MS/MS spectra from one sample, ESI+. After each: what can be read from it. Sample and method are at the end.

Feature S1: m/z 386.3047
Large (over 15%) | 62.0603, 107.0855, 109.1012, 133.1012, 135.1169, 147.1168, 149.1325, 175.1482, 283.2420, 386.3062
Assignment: Fragments are those of a N-acylethanolamine. Mass fits NAE 23:6, C25H39NO2, as [M+H]+. RT = 7.6 min.
Peaks: m/z 62.0603 C2H8NO+; m/z 107.0855 C8H11+; m/z 109.1012 C8H13+; m/z 149.1325 C11H17+; m/z 175.1482 C13H19+; m/z 283.2420 C21H31+ loss of C4H9NO2; m/z 386.3062 precursor

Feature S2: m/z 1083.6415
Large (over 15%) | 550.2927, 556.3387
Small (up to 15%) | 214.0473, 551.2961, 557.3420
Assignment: No confident match or formula. RT = 7.6 min

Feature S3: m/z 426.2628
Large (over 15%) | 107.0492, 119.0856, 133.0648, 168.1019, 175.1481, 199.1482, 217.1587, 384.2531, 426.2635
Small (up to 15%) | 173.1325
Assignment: The ion is C26H36NO4+. RT = 7.6 min.
Peaks: m/z 107.0492 C7H7O+; m/z 119.0856 C9H11+; m/z 133.0648 C9H9O+; m/z 168.1019 C9H14NO2+; m/z 173.1325 C13H17+; m/z 175.1481 C13H19+; m/z 199.1482 C15H19+; m/z 217.1587 C15H21O+; m/z 384.2531 C24H34NO3+ loss of C2H2O; m/z 426.2635 precursor

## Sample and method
Organism: Alternaria
Instrument: Q Exactive
This injection: time: 3 weeks; extract: ethyl acetate; material: fungal culture extract; method: C18 reverse phase, positive ESI, Q Exactive
Data set: Chemical and Genetic Fungal Diversity
Accession: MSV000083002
